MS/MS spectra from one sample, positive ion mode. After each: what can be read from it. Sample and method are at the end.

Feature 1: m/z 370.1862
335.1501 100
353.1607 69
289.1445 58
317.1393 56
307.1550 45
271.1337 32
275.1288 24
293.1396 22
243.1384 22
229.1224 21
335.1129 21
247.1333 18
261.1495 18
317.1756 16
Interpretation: Likely formula C18H24O7 ([M+NH4]+, ion C18H28NO7+). Confidence 0.99. Eluted at 5.7 min.
Peaks:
  229.1224 C15H17O2+ (loss of C3H11NO5)
  243.1384 C16H19O2+ (loss of C2H9NO5)
  247.1333 C15H19O3+ (loss of C3H9NO4)
  261.1495 C16H21O3+ (loss of C2H7NO4)
  271.1337 C17H19O3+ (loss of CH9NO4)
  275.1288 C16H19O4+ (loss of C2H9NO3)
  289.1445 C17H21O4+ (loss of CH7NO3)
  293.1396 C16H21O5+ (loss of C2H7NO2)
  307.1550 C17H23O5+ (loss of CH5NO2)
  317.1393 C18H21O5+ (loss of 2 H2O + NH3)
  335.1501 C18H23O6+ (loss of H2O + NH3)
  353.1607 C18H25O7+ (loss of NH3)

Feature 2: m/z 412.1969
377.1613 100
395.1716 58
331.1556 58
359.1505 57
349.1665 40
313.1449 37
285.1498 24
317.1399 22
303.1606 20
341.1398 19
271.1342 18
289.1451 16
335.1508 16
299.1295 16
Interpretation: Likely formula C20H26O8 ([M+NH4]+, ion C20H30NO8+). Confidence 0.99. Eluted at 5.8 min.
Peaks:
  271.1342 C17H19O3+ (loss of C3H11NO5)
  285.1498 C18H21O3+ (loss of C2H9NO5)
  289.1451 C17H21O4+ (loss of C3H9NO4)
  299.1295 C18H19O4+ (loss of C2H11NO4)
  303.1606 C18H23O4+ (loss of C2H7NO4)
  313.1449 C19H21O4+ (loss of CH9NO4)
  317.1399 C18H21O5+ (loss of C2H9NO3)
  331.1556 C19H23O5+ (loss of CH7NO3)
  335.1508 C18H23O6+ (loss of C2H7NO2)
  341.1398 C20H21O5+ (loss of H9NO3)
  349.1665 C19H25O6+ (loss of CH5NO2)
  359.1505 C20H23O6+ (loss of 2 H2O + NH3)
  377.1613 C20H25O7+ (loss of H2O + NH3)
  395.1716 C20H27O8+ (loss of NH3)

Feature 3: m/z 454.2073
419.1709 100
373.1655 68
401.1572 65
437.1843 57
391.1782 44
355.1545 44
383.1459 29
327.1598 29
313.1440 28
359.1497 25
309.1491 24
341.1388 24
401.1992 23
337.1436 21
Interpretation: Likely formula C22H28O9 ([M+NH4]+, ion C22H32NO9+). Likely class: Prenol lipids. Confidence 0.92. Eluted at 5.7 min.
Peaks:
  309.1491 C20H21O3+ (loss of C2H11NO6)
  313.1440 C19H21O4+ (loss of C3H11NO5)
  327.1598 C20H23O4+ (loss of C2H9NO5)
  341.1388 C20H21O5+ (loss of C2H11NO4)
  355.1545 C21H23O5+ (loss of CH9NO4)
  359.1497 C20H23O6+ (loss of C2H9NO3)
  373.1655 C21H25O6+ (loss of CH7NO3)
  419.1709 C22H27O8+ (loss of H2O + NH3)

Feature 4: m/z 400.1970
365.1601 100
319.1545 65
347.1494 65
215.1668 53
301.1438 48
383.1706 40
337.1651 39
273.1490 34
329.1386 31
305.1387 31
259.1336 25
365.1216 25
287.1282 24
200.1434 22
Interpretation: The ion is C19H30NO8+. Confidence 1.00. Eluted at 5.7 min.
Peaks:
  200.1434 C14H18N+
  259.1336 C16H19O3+ (loss of C3H11NO5)
  273.1490 C17H21O3+ (loss of C2H9NO5)
  287.1282 C17H19O4+ (loss of C2H11NO4)
  301.1438 C18H21O4+ (loss of CH9NO4)
  305.1387 C17H21O5+ (loss of C2H9NO3)
  319.1545 C18H23O5+ (loss of CH7NO3)
  337.1651 C18H25O6+ (loss of CH5NO2)
  347.1494 C19H23O6+ (loss of 2 H2O + NH3)
  365.1601 C19H25O7+ (loss of H2O + NH3)
  383.1706 C19H27O8+ (loss of NH3)

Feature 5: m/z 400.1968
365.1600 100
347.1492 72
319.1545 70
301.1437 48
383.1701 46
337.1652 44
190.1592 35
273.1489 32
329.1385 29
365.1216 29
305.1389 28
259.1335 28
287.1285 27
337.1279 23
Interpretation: The ion is C19H30NO8+. Confidence 1.00. Eluted at 5.8 min.
Peaks:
  190.1592 C13H20N+
  259.1335 C16H19O3+ (loss of C3H11NO5)
  273.1489 C17H21O3+ (loss of C2H9NO5)
  287.1285 C17H19O4+ (loss of C2H11NO4)
  305.1389 C17H21O5+ (loss of C2H9NO3)
  319.1545 C18H23O5+ (loss of CH7NO3)
  337.1652 C18H25O6+ (loss of CH5NO2)
  365.1600 C19H25O7+ (loss of H2O + NH3)

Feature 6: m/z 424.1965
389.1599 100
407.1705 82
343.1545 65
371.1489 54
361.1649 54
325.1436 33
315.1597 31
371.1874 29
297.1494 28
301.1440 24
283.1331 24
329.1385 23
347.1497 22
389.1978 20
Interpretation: Likely formula C21H26O8 ([M+NH4]+, ion C21H30NO8+). Confidence 0.93. Eluted at 5.9 min.
Peaks:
  283.1331 C18H19O3+ (loss of C3H11NO5)
  297.1494 C19H21O3+ (loss of C2H9NO5)
  301.1440 C18H21O4+ (loss of C3H9NO4)
  315.1597 C19H23O4+ (loss of C2H7NO4)
  343.1545 C20H23O5+ (loss of CH7NO3)
  347.1497 C19H23O6+ (loss of C2H7NO2)
  361.1649 C20H25O6+ (loss of CH5NO2)
  389.1599 C21H25O7+ (loss of H2O + NH3)
  407.1705 C21H27O8+ (loss of NH3)

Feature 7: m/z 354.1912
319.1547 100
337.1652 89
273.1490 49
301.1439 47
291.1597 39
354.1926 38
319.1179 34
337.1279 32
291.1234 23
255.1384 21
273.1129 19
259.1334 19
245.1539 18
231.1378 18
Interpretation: Likely formula C18H24O6 ([M+NH4]+, ion C18H28NO6+). Confidence 0.98. Eluted at 5.9 min.
Peaks:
  245.1539 C16H21O2+ (loss of C2H7NO4)
  255.1384 C17H19O2+ (loss of CH9NO4)
  259.1334 C16H19O3+ (loss of C2H9NO3)
  273.1129 C16H17O4+ (loss of C2H11NO2)
  273.1490 C17H21O3+ (loss of CH7NO3)
  291.1234 C16H19O5+ (loss of C2H9NO)
  291.1597 C17H23O4+ (loss of CH5NO2)
  301.1439 C18H21O4+ (loss of 2 H2O + NH3)
  319.1547 C18H23O5+ (loss of H2O + NH3)
  337.1652 C18H25O6+ (loss of NH3)
  354.1926 C18H28NO6+ (precursor)

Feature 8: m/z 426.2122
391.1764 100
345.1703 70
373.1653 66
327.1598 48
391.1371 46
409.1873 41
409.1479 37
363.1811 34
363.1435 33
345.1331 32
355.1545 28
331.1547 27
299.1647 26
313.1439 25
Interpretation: Likely formula C21H28O8 ([M+NH4]+, ion C21H32NO8+). Confidence 0.97. Eluted at 6.0 min.
Peaks:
  299.1647 C19H23O3+ (loss of C2H9NO5)
  313.1439 C19H21O4+ (loss of C2H11NO4)
  327.1598 C20H23O4+ (loss of CH9NO4)
  331.1547 C19H23O5+ (loss of C2H9NO3)
  345.1703 C20H25O5+ (loss of CH7NO3)
  355.1545 C21H23O5+ (loss of H9NO3)
  363.1811 C20H27O6+ (loss of CH5NO2)
  373.1653 C21H25O6+ (loss of 2 H2O + NH3)
  391.1764 C21H27O7+ (loss of H2O + NH3)
  409.1873 C21H29O8+ (loss of NH3)

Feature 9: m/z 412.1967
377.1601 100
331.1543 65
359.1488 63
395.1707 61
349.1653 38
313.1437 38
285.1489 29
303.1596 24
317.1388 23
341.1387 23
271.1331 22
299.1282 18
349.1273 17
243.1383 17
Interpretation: Likely formula C20H26O8 ([M+NH4]+, ion C20H30NO8+). Confidence 0.98. Eluted at 5.7 min.
Peaks:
  243.1383 C16H19O2+ (loss of C4H11NO6)
  271.1331 C17H19O3+ (loss of C3H11NO5)
  285.1489 C18H21O3+ (loss of C2H9NO5)
  299.1282 C18H19O4+ (loss of C2H11NO4)
  303.1596 C18H23O4+ (loss of C2H7NO4)
  317.1388 C18H21O5+ (loss of C2H9NO3)
  349.1653 C19H25O6+ (loss of CH5NO2)
  377.1601 C20H25O7+ (loss of H2O + NH3)
  395.1707 C20H27O8+ (loss of NH3)

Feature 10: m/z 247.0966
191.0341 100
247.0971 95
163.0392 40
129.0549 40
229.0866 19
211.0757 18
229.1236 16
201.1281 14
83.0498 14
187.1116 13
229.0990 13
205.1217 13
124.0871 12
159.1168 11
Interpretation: The ion is C14H15O4+. Confidence 1.00. Eluted at 5.9 min.
Peaks:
  83.0498 C5H7O+ (loss of C9H8O3)
  129.0549 C6H9O3+ (loss of C8H6O)
  159.1168 C12H15+ (loss of C2O4)
  163.0392 C9H7O3+ (loss of C5H8O)
  191.0341 C10H7O4+ (loss of C4H8)
  211.0757 C14H11O2+ (loss of 2 H2O)
  229.0866 C14H13O3+ (loss of H2O)
  247.0971 C14H15O4+ (precursor)

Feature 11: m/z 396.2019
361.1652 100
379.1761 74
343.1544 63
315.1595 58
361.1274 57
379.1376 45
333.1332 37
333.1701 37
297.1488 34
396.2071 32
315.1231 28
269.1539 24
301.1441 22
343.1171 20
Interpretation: Likely formula C20H26O7 ([M+NH4]+, ion C20H30NO7+). Confidence 0.97. Eluted at 5.8 min.
Peaks:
  269.1539 C18H21O2+ (loss of C2H9NO5)
  297.1488 C19H21O3+ (loss of CH9NO4)
  301.1441 C18H21O4+ (loss of C2H9NO3)
  315.1231 C18H19O5+ (loss of C2H11NO2)
  315.1595 C19H23O4+ (loss of CH7NO3)
  333.1701 C19H25O5+ (loss of CH5NO2)
  343.1544 C20H23O5+ (loss of 2 H2O + NH3)
  361.1652 C20H25O6+ (loss of H2O + NH3)
  379.1761 C20H27O7+ (loss of NH3)
  396.2071 C20H30NO7+ (precursor)

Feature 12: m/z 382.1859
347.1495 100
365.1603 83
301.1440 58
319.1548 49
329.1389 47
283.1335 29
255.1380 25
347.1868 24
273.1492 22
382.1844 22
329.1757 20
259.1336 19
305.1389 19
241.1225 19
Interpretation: Likely formula C19H24O7 ([M+NH4]+, ion C19H28NO7+). Confidence 0.98. Eluted at 5.7 min.
Peaks:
  241.1225 C16H17O2+ (loss of C3H11NO5)
  259.1336 C16H19O3+ (loss of C3H9NO4)
  273.1492 C17H21O3+ (loss of C2H7NO4)
  283.1335 C18H19O3+ (loss of CH9NO4)
  301.1440 C18H21O4+ (loss of CH7NO3)
  305.1389 C17H21O5+ (loss of C2H7NO2)
  319.1548 C18H23O5+ (loss of CH5NO2)
  329.1389 C19H21O5+ (loss of 2 H2O + NH3)
  347.1495 C19H23O6+ (loss of H2O + NH3)
  365.1603 C19H25O7+ (loss of NH3)
  382.1844 C19H28NO7+ (precursor)

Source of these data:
Source given for the study: environmental samples
Instrument: Q Exactive
Preparation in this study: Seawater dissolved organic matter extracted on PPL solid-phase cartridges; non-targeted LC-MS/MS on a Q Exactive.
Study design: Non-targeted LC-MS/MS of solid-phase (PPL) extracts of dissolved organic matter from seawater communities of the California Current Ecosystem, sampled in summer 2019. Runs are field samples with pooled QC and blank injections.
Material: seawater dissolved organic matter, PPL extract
Extract: PPL solid-phase extraction
Setting: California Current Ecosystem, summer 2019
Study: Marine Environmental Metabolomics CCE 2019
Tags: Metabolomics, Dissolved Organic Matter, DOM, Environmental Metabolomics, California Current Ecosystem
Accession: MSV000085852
